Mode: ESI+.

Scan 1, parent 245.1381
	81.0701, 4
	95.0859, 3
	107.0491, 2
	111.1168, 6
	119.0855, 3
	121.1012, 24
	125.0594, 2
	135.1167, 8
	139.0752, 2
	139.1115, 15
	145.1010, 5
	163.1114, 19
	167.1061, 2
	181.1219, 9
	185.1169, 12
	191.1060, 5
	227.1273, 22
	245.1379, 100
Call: Composition C12H21O5+; not identified further. Retention 8.0 min.
Annotated peaks: m/z 81.0701 C6H9+ loss of C6H12O5 | m/z 95.0859 C7H11+ loss of C5H10O5 | m/z 107.0491 C7H7O+ loss of C5H14O4 | m/z 111.1168 C8H15+ loss of C4H6O5 | m/z 119.0855 C9H11+ loss of C3H10O5 | m/z 121.1012 C9H13+ loss of C3H8O5 | m/z 125.0594 C7H9O2+ loss of C5H12O3 | m/z 135.1167 C10H15+ loss of C2H6O5 | m/z 139.0752 C8H11O2+ loss of C4H10O3 | m/z 139.1115 C9H15O+ loss of C3H6O4 | m/z 145.1010 C11H13+ loss of CH8O5 | m/z 163.1114 C11H15O+ loss of CH6O4 | m/z 167.1061 C10H15O2+ loss of C2H6O3 | m/z 181.1219 C11H17O2+ loss of CH2O2 + H2O | m/z 185.1169 C10H17O3+ loss of C2H4O2 | m/z 191.1060 C12H15O2+ loss of 3 H2O | m/z 227.1273 C12H19O4+ loss of H2O | m/z 245.1379 precursor

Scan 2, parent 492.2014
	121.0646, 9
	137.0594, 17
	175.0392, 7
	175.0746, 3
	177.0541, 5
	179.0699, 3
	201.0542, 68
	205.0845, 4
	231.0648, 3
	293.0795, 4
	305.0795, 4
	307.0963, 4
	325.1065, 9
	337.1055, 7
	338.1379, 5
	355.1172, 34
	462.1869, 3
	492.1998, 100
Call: Composition C28H30NO7+; not identified further. Retention 8.2 min.
Annotated peaks: m/z 121.0646 C8H9O+ | m/z 137.0594 C8H9O2+ | m/z 175.0392 C10H7O3+ | m/z 175.0746 C11H11O2+ | m/z 177.0541 C10H9O3+ | m/z 179.0699 C10H11O3+ | m/z 201.0542 C12H9O3+ | m/z 231.0648 C13H11O4+ | m/z 307.0963 C19H15O4+ loss of C9H15NO3 | m/z 325.1065 C19H17O5+ loss of C9H13NO2 | m/z 338.1379 C20H20NO4+ loss of C8H10O3 | m/z 355.1172 C20H19O6+ loss of C8H11NO | m/z 492.1998 precursor

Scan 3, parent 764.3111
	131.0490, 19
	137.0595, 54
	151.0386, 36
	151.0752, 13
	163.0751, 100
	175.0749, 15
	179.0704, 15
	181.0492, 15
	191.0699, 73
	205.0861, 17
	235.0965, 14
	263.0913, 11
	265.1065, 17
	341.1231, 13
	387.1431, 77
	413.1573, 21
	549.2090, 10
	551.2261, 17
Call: Ion C37H50NO16+, likely [M+NH4]+ of C37H46O16; structure open. Likely class: Lignan glycosides. Retention 8.3 min.
Annotated peaks: m/z 131.0490 C9H7O+ | m/z 137.0595 C8H9O2+ | m/z 151.0386 C8H7O3+ | m/z 151.0752 C9H11O2+ | m/z 163.0751 C10H11O2+ | m/z 175.0749 C11H11O2+ | m/z 179.0704 C10H11O3+ | m/z 181.0492 C9H9O4+ | m/z 191.0699 C11H11O3+ | m/z 205.0861 C12H13O3+ | m/z 235.0965 C13H15O4+ | m/z 263.0913 C14H15O5+ | m/z 265.1065 C14H17O5+ | m/z 341.1231 C16H21O8+ | m/z 387.1431 C21H23O7+ | m/z 551.2261 C31H35O9+

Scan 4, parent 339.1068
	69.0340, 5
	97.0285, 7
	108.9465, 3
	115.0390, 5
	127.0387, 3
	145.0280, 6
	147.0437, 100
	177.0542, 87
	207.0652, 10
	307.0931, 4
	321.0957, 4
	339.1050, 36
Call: Composition C16H19O8+; not identified further. Retention 8.4 min.
Annotated peaks: m/z 69.0340 C4H5O+ | m/z 97.0285 C5H5O2+ | m/z 115.0390 C5H7O3+ | m/z 145.0280 C9H5O2+ loss of C7H14O6 | m/z 147.0437 C9H7O2+ loss of C7H12O6 | m/z 177.0542 C10H9O3+ loss of C6H10O5 | m/z 207.0652 C11H11O4+ loss of C5H8O4 | m/z 321.0957 C16H17O7+ loss of H2O | m/z 339.1050 precursor

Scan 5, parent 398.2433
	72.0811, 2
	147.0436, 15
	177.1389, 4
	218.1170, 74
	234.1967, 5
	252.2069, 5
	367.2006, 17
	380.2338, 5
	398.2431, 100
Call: Ion C23H32N3O3+, likely [M+H]+ of C23H31N3O3; structure open. Retention 8.4 min.
Annotated peaks: m/z 147.0436 C9H7O2+ | m/z 177.1389 C11H17N2+ | m/z 218.1170 C13H16NO2+ loss of C10H16N2O | m/z 234.1967 C14H24N3+ loss of C9H8O3 | m/z 252.2069 C14H26N3O+ loss of C9H6O2 | m/z 367.2006 C22H27N2O3+ loss of CH5N | m/z 380.2338 C23H30N3O2+ loss of H2O | m/z 398.2431 precursor

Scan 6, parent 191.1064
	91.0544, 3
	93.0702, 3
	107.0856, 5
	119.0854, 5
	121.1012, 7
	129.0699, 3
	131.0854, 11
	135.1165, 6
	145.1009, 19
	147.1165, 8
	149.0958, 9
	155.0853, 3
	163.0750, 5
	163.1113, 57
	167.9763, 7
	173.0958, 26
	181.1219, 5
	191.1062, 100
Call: Composition C12H15O2+; not identified further. Retention 8.4 min.
Annotated peaks: m/z 91.0544 C7H7+ loss of C5H8O2 | m/z 93.0702 C7H9+ loss of C5H6O2 | m/z 107.0856 C8H11+ loss of C4H4O2 | m/z 119.0854 C9H11+ loss of C3H4O2 | m/z 121.1012 C9H13+ loss of C3H2O2 | m/z 129.0699 C10H9+ loss of C2H6O2 | m/z 131.0854 C10H11+ loss of C2H4O2 | m/z 135.1165 C10H15+ loss of C2O2 | m/z 145.1009 C11H13+ loss of CH2O2 | m/z 147.1165 C11H15+ loss of CO2 | m/z 149.0958 C10H13O+ loss of C2H2O | m/z 155.0853 C12H11+ loss of 2 H2O | m/z 163.0750 C10H11O2+ loss of C2H4 | m/z 163.1113 C11H15O+ loss of CO | m/z 173.0958 C12H13O+ loss of H2O | m/z 191.1062 precursor

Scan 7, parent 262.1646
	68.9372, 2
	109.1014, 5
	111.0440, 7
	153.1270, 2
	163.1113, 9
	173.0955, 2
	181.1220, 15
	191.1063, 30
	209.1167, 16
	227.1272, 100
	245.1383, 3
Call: Composition C12H24NO5+; not identified further. Retention 8.4 min.
Annotated peaks: m/z 109.1014 C8H13+ loss of C4H11NO5 | m/z 111.0440 C6H7O2+ loss of C6H17NO3 | m/z 163.1113 C11H15O+ loss of CH9NO4 | m/z 181.1220 C11H17O2+ loss of CH7NO3 | m/z 191.1063 C12H15O2+ loss of H9NO3 | m/z 209.1167 C12H17O3+ loss of 2 H2O + NH3 | m/z 227.1272 C12H19O4+ loss of H2O + NH3

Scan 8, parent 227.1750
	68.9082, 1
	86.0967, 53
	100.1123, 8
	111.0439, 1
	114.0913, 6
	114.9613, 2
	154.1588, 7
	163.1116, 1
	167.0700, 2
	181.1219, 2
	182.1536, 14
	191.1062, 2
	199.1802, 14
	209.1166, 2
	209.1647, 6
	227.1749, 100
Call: Composition C12H23N2O2+; not identified further. Likely class: Carboxylic acids and derivatives. Retention 8.5 min.
Annotated peaks: m/z 86.0967 C5H12N+ loss of C7H11NO2 | m/z 100.1123 C6H14N+ loss of C6H9NO2 | m/z 114.0913 C6H12NO+ loss of C6H11NO | m/z 154.1588 C10H20N+ loss of C2H3NO2 | m/z 182.1536 C11H20NO+ loss of CH3NO | m/z 199.1802 C11H23N2O+ loss of CO | m/z 209.1647 C12H21N2O+ loss of H2O | m/z 227.1749 precursor

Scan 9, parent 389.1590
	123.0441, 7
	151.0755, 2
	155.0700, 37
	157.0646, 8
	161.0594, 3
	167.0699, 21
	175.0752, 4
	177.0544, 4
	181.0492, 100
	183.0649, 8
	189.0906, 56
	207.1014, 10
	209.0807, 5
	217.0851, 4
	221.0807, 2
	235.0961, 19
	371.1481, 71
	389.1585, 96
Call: Composition C21H25O7+; not identified further. Retention 8.5 min.
Annotated peaks: m/z 123.0441 C7H7O2+ | m/z 155.0700 C8H11O3+ | m/z 157.0646 C11H9O+ | m/z 167.0699 C9H11O3+ | m/z 177.0544 C10H9O3+ | m/z 181.0492 C9H9O4+ | m/z 183.0649 C9H11O4+ | m/z 189.0906 C12H13O2+ | m/z 207.1014 C12H15O3+ loss of C9H10O4 | m/z 209.0807 C11H13O4+ loss of C10H12O3 | m/z 217.0851 C13H13O3+ loss of C8H12O4 | m/z 235.0961 C13H15O4+ loss of C8H10O3 | m/z 371.1481 C21H23O6+ loss of H2O | m/z 389.1585 precursor

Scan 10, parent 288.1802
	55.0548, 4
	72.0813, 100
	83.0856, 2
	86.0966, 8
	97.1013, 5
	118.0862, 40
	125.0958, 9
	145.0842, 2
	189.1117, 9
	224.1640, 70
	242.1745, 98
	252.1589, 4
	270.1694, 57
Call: Ion C14H26NO5+, likely [M+H]+ of C14H25NO5; structure open. Likely class: Carboxylic acids and derivatives. Retention 8.5 min.
Structure candidates for C14H25NO5 [M+H]+, most likely first: CC(C)C(NC(=O)CCCCCCCC(=O)O)C(=O)O (in silico) 19% | something else 81%
Annotated peaks: m/z 72.0813 C4H10N+ | m/z 86.0966 C5H12N+ | m/z 97.1013 C7H13+ loss of C7H13NO5 | m/z 118.0862 C5H12NO2+ loss of C9H14O3 | m/z 125.0958 C8H13O+ loss of C6H13NO4 | m/z 189.1117 C9H17O4+ loss of C5H9NO | m/z 224.1640 C13H22NO2+ loss of CH2O2 + H2O | m/z 242.1745 C13H24NO3+ loss of CH2O2 | m/z 270.1694 C14H24NO4+ loss of H2O

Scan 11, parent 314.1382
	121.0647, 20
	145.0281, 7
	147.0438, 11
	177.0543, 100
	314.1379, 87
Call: Composition C18H20NO4+; not identified further. Likely class: Phenols. Retention 8.5 min.
Annotated peaks: m/z 121.0647 C8H9O+ loss of C10H11NO3 | m/z 145.0281 C9H5O2+ loss of C9H15NO2 | m/z 147.0438 C9H7O2+ loss of C9H13NO2 | m/z 177.0543 C10H9O3+ loss of C8H11NO | m/z 314.1379 precursor

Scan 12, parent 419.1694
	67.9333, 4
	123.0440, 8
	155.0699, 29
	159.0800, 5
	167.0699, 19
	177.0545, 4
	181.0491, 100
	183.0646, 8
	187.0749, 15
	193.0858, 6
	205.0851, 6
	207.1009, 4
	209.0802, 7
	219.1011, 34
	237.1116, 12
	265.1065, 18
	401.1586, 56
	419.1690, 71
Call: Ion C22H27O8+, likely [M+H]+ of C22H26O8; structure open. Retention 8.6 min.
Structure candidates for C22H26O8 [M+H]+, most likely first: syringaresinol, COc1cc(C2OCC3C(c4cc(OC)c(O)c(OC)c4)OCC23)cc(OC)c1O 8% | COc1cc(C(=O)C2COC(c3cc(OC)c(O)c(OC)c3)C2C)cc(OC)c1O (in silico) 4% | something else 88%
Annotated peaks: m/z 123.0440 C7H7O2+ | m/z 155.0699 C8H11O3+ | m/z 159.0800 C11H11O+ | m/z 167.0699 C9H11O3+ | m/z 181.0491 C9H9O4+ | m/z 183.0646 C9H11O4+ | m/z 187.0749 C12H11O2+ | m/z 193.0858 C11H13O3+ | m/z 205.0851 C12H13O3+ | m/z 207.1009 C12H15O3+ | m/z 209.0802 C11H13O4+ | m/z 219.1011 C13H15O3+ | m/z 237.1116 C13H17O4+ loss of C9H10O4 | m/z 265.1065 C14H17O5+ loss of C8H10O3 | m/z 401.1586 C22H25O7+ loss of H2O | m/z 419.1690 precursor

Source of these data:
Organism: Solanum asperum
Mass spectrometer: Q Exactive Plus
Preparation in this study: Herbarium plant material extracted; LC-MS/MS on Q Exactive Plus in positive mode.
Material: herbarium plant specimen
Method: positive mode, Q Exactive Plus
Project: RFA Herbarium Solanum samples 2018
Repository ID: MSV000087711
